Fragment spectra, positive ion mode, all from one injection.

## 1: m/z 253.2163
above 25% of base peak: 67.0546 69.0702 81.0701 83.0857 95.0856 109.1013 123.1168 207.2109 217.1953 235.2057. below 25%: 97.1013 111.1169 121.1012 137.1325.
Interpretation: The ion is C16H29O2+. Likely class: Fatty Acyls. (p = 1.00). Retention time: 7.4 min.
Fragment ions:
67.0546 C5H7+
69.0702 C5H9+
81.0701 C6H9+
83.0857 C6H11+
95.0856 C7H11+
97.1013 C7H13+
109.1013 C8H13+
111.1169 C8H15+
121.1012 C9H13+
123.1168 C9H15+
137.1325 C10H17+
207.2109 C15H27+ loss of CH2O2
217.1953 C16H25+ loss of 2 H2O
235.2057 C16H27O+ loss of H2O

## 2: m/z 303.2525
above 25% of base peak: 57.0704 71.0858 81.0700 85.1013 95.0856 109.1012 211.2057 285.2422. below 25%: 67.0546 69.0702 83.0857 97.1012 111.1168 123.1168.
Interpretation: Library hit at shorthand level: MG 14:0 | C17H34O4 | [M+H]+. Retention time: 7.6 min.
Fragment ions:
57.0704 C4H9+
67.0546 C5H7+
69.0702 C5H9+
71.0858 C5H11+
81.0700 C6H9+
83.0857 C6H11+
85.1013 C6H13+
95.0856 C7H11+
97.1012 C7H13+
109.1012 C8H13+
111.1168 C8H15+
123.1168 C9H15+
211.2057 C14H27O+ loss of C3H8O3
285.2422 C17H33O3+ loss of H2O

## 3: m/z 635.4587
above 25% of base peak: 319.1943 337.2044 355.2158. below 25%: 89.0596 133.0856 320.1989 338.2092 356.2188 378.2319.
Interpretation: Unknown. Retention time: 7.4 min.

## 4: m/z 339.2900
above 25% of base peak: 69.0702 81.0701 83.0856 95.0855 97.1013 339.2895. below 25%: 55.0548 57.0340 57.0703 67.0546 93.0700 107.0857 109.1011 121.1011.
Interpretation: The ion is C21H39O3+. Likely class: Glycerolipids. (p = 1.00). Retention time: 7.2 min.
Fragment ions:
55.0548 C4H7+
57.0340 C3H5O+
57.0703 C4H9+
67.0546 C5H7+
69.0702 C5H9+
81.0701 C6H9+
83.0856 C6H11+
93.0700 C7H9+
95.0855 C7H11+
97.1013 C7H13+
107.0857 C8H11+
109.1011 C8H13+
121.1011 C9H13+
339.2895 C21H39O3+ (precursor)

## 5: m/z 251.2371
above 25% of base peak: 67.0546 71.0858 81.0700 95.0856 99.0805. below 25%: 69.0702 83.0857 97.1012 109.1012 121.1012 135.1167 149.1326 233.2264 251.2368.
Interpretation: The ion is C17H31O+. (p = 1.00). Retention time: 7.6 min.
Fragment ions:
67.0546 C5H7+
69.0702 C5H9+
71.0858 C5H11+
81.0700 C6H9+
83.0857 C6H11+
95.0856 C7H11+
97.1012 C7H13+
99.0805 C6H11O+
109.1012 C8H13+
121.1012 C9H13+
135.1167 C10H15+
149.1326 C11H17+
233.2264 C17H29+ loss of H2O
251.2368 C17H31O+ (precursor)

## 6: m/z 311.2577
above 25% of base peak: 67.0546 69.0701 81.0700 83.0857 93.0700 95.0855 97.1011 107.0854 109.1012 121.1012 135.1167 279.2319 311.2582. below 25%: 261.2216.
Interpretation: The ion is C19H35O3+. (p = 1.00). Retention time: 7.2 min.
Fragment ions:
67.0546 C5H7+
69.0701 C5H9+
81.0700 C6H9+
83.0857 C6H11+
93.0700 C7H9+
95.0855 C7H11+
97.1011 C7H13+
107.0854 C8H11+
109.1012 C8H13+
121.1012 C9H13+
135.1167 C10H15+
261.2216 C18H29O+ loss of CH6O2
279.2319 C18H31O2+ loss of CH4O
311.2582 C19H35O3+ (precursor)

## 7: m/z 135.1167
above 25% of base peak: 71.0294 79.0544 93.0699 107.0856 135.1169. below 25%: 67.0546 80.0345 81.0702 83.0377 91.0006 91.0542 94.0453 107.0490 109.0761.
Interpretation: The ion is C10H15+. (p = 0.99). Retention time: 7.3 min.
Fragment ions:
67.0546 C5H7+ loss of C5H8
79.0544 C6H7+ loss of C4H8
81.0702 C6H9+ loss of C4H6
91.0542 C7H7+ loss of C3H8
93.0699 C7H9+ loss of C3H6
107.0856 C8H11+ loss of C2H4
135.1169 C10H15+ (precursor)

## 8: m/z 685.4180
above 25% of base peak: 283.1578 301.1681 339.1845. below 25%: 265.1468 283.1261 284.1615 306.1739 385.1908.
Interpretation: No confident match or formula. Retention time: 7.3 min.

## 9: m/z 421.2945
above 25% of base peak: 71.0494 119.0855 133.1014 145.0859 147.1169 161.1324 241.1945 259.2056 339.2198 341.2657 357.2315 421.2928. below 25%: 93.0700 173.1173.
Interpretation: The ion is C25H41O5+. (p = 1.00). Retention time: 7.6 min.
Fragment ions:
71.0494 C4H7O+
93.0700 C7H9+
119.0855 C9H11+
133.1014 C10H13+
145.0859 C7H13O3+
147.1169 C11H15+
161.1324 C12H17+
173.1173 C9H17O3+
241.1945 C18H25+
259.2056 C18H27O+
421.2928 C25H41O5+ (precursor)

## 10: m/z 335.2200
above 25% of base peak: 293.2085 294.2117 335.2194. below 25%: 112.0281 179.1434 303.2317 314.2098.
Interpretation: No annotation. Retention time: 7.3 min.

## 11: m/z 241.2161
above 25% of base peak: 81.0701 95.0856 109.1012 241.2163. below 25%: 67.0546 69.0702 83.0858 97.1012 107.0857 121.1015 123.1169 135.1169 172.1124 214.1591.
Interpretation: The ion is C15H29O2+. (p = 0.99). Retention time: 7.2 min.
Fragment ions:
67.0546 C5H7+
69.0702 C5H9+
81.0701 C6H9+
83.0858 C6H11+
95.0856 C7H11+
97.1012 C7H13+
107.0857 C8H11+
109.1012 C8H13+
121.1015 C9H13+
123.1169 C9H15+
241.2163 C15H29O2+ (precursor)

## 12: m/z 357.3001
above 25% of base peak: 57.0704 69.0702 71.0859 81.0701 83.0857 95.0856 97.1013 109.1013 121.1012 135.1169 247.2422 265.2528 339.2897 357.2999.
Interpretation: Lipid MG 18:1 (C21H40O4, [M+H]+); chains and positions are not fixed. (p = 0.96). Retention time: 7.2 min.
Fragment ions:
57.0704 C4H9+
69.0702 C5H9+
71.0859 C5H11+
81.0701 C6H9+
83.0857 C6H11+
95.0856 C7H11+
97.1013 C7H13+
109.1013 C8H13+
121.1012 C9H13+
135.1169 C10H15+
247.2422 C18H31+
265.2528 C18H33O+ loss of C3H8O3
339.2897 C21H39O3+ loss of H2O
357.2999 C21H41O4+ (precursor)

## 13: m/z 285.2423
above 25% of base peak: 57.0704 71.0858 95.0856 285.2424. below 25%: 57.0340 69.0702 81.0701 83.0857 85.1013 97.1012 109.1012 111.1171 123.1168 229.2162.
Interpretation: Lipid MG 14:0 (C17H34O4, [M+H-H2O]+), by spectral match. Class: monoacylglycerol. Retention time: 7.5 min.
Fragment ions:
57.0340 C3H5O+
57.0704 C4H9+
69.0702 C5H9+
71.0858 C5H11+
81.0701 C6H9+
83.0857 C6H11+
85.1013 C6H13+
95.0856 C7H11+
97.1012 C7H13+
109.1012 C8H13+
111.1171 C8H15+
123.1168 C9H15+
229.2162 C14H29O2+ loss of C3H4O
285.2424 C17H33O3+ (precursor)

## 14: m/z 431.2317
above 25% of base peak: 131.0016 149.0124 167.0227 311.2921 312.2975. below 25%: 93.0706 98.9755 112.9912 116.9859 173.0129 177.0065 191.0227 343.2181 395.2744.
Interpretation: Not annotated. Retention time: 7.5 min.

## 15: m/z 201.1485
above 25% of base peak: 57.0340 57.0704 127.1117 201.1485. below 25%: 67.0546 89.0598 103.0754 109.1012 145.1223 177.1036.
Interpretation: The ion is C11H21O3+. (p = 1.00). Retention time: 7.6 min.
Fragment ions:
57.0340 C3H5O+
57.0704 C4H9+
67.0546 C5H7+
103.0754 C5H11O2+ loss of C6H10O
109.1012 C8H13+ loss of C3H8O3
127.1117 C8H15O+ loss of C3H6O2
145.1223 C8H17O2+ loss of C3H4O
201.1485 C11H21O3+ (precursor)

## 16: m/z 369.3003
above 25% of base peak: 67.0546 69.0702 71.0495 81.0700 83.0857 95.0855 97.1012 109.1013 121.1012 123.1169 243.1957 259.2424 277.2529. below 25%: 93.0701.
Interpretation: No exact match. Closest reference: MG 18:1 ([M+H]+ 357.2999), shifted by +12.0000 (+C). (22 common, 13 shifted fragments) Formula C22H40O4, [M+H]+. The scaffold is a hypothesis. Retention time: 7.4 min.
Fragment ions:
67.0546 C5H7+
69.0702 C5H9+
71.0495 C4H7O+
81.0700 C6H9+
83.0857 C6H11+
93.0701 C7H9+
95.0855 C7H11+
97.1012 C7H13+
109.1013 C8H13+
121.1012 C9H13+
123.1169 C9H15+
259.2424 C19H31+
277.2529 C19H33O+ loss of C3H8O3

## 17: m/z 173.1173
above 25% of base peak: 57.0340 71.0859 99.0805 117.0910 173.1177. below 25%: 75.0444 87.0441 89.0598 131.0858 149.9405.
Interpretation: The ion is C9H17O3+. (p = 1.00). Retention time: 7.6 min.
Candidates, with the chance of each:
[(2R)-2,3-dihydroxypropyl] hexanoate, CCCCCC(=O)OCC(O)CO as [M+H-H2O]+ 0.28
oxiran-2-ylmethyl hexanoate, CCCCCC(=O)OCC1CO1 as [M+H]+ 0.07
something else 0.65
Fragment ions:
57.0340 C3H5O+
71.0859 C5H11+
75.0444 C3H7O2+ loss of C6H10O
89.0598 C4H9O2+ loss of C5H8O
99.0805 C6H11O+ loss of C3H6O2
117.0910 C6H13O2+ loss of C3H4O
173.1177 C9H17O3+ (precursor)

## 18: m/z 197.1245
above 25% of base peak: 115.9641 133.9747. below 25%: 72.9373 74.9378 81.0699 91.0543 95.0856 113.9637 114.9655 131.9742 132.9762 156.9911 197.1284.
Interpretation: Unassigned. Retention time: 7.2 min.

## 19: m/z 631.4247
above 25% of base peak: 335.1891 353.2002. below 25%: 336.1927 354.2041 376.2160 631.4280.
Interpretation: Unknown. Retention time: 7.6 min.

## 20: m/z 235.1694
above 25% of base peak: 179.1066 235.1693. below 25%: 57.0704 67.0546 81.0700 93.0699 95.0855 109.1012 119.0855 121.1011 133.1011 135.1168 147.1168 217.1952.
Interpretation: Likely formula C15H22O2 ([M+H]+, ion C15H23O2+). (p = 0.99). Retention time: 7.3 min.
Candidates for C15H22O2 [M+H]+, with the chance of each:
3,5-Ditert-butyl-4-hydroxybenzaldehyde, CC(C)(C)c1cc(C=O)cc(C(C)(C)C)c1O 0.22
3,5-Di-tert-butylsalicylaldehyde, CC(C)(C)c1cc(C=O)c(O)c(C(C)(C)C)c1 0.13
3,5-Di-tert-butylbenzoic acid, CC(C)(C)c1cc(C(=O)O)cc(C(C)(C)C)c1 0.04
something else 0.61
Fragment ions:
57.0704 C4H9+
67.0546 C5H7+
81.0700 C6H9+
93.0699 C7H9+
95.0855 C7H11+
109.1012 C8H13+
119.0855 C9H11+
121.1011 C9H13+
133.1011 C10H13+
135.1168 C10H15+
147.1168 C11H15+ loss of C4H8O2
179.1066 C11H15O2+ loss of C4H8
235.1693 C15H23O2+ (precursor)

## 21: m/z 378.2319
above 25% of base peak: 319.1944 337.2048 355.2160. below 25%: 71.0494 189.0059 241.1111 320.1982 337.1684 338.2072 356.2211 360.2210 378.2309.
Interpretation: Unassigned. Retention time: 7.4 min.

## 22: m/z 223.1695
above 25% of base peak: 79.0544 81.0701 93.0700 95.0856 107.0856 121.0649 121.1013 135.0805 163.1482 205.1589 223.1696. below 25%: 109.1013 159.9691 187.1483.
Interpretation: The ion is C14H23O2+. (p = 0.97). Retention time: 7.5 min.
Fragment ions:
79.0544 C6H7+
81.0701 C6H9+
93.0700 C7H9+
95.0856 C7H11+
107.0856 C8H11+
109.1013 C8H13+
121.0649 C8H9O+
121.1013 C9H13+
135.0805 C9H11O+ loss of C5H12O
163.1482 C12H19+ loss of C2H4O2
187.1483 C14H19+ loss of 2 H2O
205.1589 C14H21O+ loss of H2O
223.1696 C14H23O2+ (precursor)

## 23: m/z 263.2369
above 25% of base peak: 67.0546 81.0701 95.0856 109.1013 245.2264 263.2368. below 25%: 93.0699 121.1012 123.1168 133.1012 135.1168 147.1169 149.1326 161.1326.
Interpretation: The ion is C18H31O+. Likely class: Fatty Acyls. (p = 1.00). Retention time: 7.4 min.
Fragment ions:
67.0546 C5H7+
81.0701 C6H9+
93.0699 C7H9+
95.0856 C7H11+
109.1013 C8H13+
121.1012 C9H13+
123.1168 C9H15+
133.1012 C10H13+
135.1168 C10H15+
147.1169 C11H15+
149.1326 C11H17+
161.1326 C12H17+
245.2264 C18H29+ loss of H2O
263.2368 C18H31O+ (precursor)

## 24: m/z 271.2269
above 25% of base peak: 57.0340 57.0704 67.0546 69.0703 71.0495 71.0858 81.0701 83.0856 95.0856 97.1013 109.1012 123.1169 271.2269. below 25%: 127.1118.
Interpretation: The ion is C16H31O3+. (p = 1.00). Retention time: 7.2 min.
Fragment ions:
57.0340 C3H5O+
57.0704 C4H9+
67.0546 C5H7+
69.0703 C5H9+
71.0495 C4H7O+
71.0858 C5H11+
81.0701 C6H9+
83.0856 C6H11+
95.0856 C7H11+
97.1013 C7H13+
109.1012 C8H13+
123.1169 C9H15+
127.1118 C8H15O+
271.2269 C16H31O3+ (precursor)

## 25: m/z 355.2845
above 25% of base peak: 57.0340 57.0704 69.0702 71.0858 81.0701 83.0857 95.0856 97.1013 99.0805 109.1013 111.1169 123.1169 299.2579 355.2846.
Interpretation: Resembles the [M+H-H2O]+ spectrum of MG 16:1 (m/z 311.2581); the precursor differs by +C2H4O. (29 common, 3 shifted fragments) That gives C21H39O4+. The link is tentative. Retention time: 7.4 min.
Fragment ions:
57.0340 C3H5O+
57.0704 C4H9+
69.0702 C5H9+
71.0858 C5H11+
81.0701 C6H9+
83.0857 C6H11+
95.0856 C7H11+
97.1013 C7H13+
99.0805 C6H11O+
109.1013 C8H13+
111.1169 C8H15+
123.1169 C9H15+
355.2846 C21H39O4+ (precursor)

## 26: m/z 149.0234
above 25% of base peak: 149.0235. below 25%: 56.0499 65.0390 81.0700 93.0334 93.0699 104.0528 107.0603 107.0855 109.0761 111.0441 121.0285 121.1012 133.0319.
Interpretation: The ion is C8H5O3+. (p = 1.00). Retention time: 7.5 min.
Fragment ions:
65.0390 C5H5+ loss of C3O3
93.0334 C6H5O+ loss of C2O2
121.0285 C7H5O2+ loss of CO
149.0235 C8H5O3+ (precursor)

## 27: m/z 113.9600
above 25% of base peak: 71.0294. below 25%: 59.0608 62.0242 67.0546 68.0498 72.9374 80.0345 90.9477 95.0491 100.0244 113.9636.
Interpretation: Unknown. Retention time: 7.2 min.

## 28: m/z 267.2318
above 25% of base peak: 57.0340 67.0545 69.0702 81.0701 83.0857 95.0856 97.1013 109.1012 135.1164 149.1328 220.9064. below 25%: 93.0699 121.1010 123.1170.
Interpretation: The ion is C17H31O2+. (p = 1.00). Retention time: 7.6 min.
Fragment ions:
57.0340 C3H5O+
67.0545 C5H7+
69.0702 C5H9+
81.0701 C6H9+
83.0857 C6H11+
93.0699 C7H9+
95.0856 C7H11+
97.1013 C7H13+
109.1012 C8H13+
121.1010 C9H13+
123.1170 C9H15+
135.1164 C10H15+
149.1328 C11H17+

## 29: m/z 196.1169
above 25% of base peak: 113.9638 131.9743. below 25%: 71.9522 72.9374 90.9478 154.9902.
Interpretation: No confident match or formula. Retention time: 7.3 min.

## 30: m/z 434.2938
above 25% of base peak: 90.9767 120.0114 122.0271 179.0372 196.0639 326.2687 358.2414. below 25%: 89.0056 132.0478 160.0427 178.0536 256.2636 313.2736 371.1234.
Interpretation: Likely formula C22H43NO5S ([M+H]+, ion C22H44NO5S+). Likely class: Carboxylic acids and derivatives. (p = 0.98). Retention time: 7.5 min.
Candidates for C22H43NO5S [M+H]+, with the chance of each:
CCCCCCCCCCCCCCCC(=O)NC(CSCC(O)CO)C(=O)O 0.50
CCCCCCCCCCCCCCCC(=O)NC(CSC(CO)CO)C(=O)O 0.09
something else 0.41
Fragment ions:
89.0056 C3H5OS+
120.0114 C3H6NO2S+
122.0271 C3H8NO2S+
132.0478 C5H10NOS+
160.0427 C6H10NO2S+
178.0536 C6H12NO3S+
179.0372 C6H11O4S+
196.0639 C6H14NO4S+
256.2636 C16H34NO+
313.2736 C19H37O3+
326.2687 C19H36NO3+
358.2414 C19H36NO3S+ loss of C3H8O2

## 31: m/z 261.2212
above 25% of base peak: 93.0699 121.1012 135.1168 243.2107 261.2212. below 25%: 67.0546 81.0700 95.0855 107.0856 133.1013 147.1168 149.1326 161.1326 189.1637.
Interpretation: The ion is C18H29O+. (p = 1.00). Retention time: 7.5 min.
Fragment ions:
67.0546 C5H7+
81.0700 C6H9+
93.0699 C7H9+
95.0855 C7H11+
107.0856 C8H11+
121.1012 C9H13+
133.1013 C10H13+
135.1168 C10H15+
147.1168 C11H15+
149.1326 C11H17+
161.1326 C12H17+
189.1637 C14H21+ loss of C4H8O
243.2107 C18H27+ loss of H2O
261.2212 C18H29O+ (precursor)

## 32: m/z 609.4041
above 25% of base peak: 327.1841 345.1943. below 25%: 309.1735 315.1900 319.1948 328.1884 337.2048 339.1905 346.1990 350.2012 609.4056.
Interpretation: Not annotated. Retention time: 7.3 min.

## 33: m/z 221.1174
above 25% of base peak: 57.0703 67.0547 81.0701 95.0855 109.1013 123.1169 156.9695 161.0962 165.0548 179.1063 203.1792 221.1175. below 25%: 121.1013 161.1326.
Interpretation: The ion is C13H17O3+. (p = 1.00). Retention time: 7.4 min.
Fragment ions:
57.0703 C4H9+
67.0547 C5H7+
81.0701 C6H9+
95.0855 C7H11+
109.1013 C8H13+
121.1013 C9H13+
123.1169 C9H15+ loss of C4H2O3
161.0962 C11H13O+ loss of C2H4O2
165.0548 C9H9O3+ loss of C4H8
179.1063 C11H15O2+ loss of C2H2O
221.1175 C13H17O3+ (precursor)

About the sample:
Source given for the study: food fermentation metagenome
Acquired on: Q Exactive
Preparation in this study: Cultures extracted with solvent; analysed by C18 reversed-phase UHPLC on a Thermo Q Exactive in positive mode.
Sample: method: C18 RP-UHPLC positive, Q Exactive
Project: cheese cultures - Jan 2018
MassIVE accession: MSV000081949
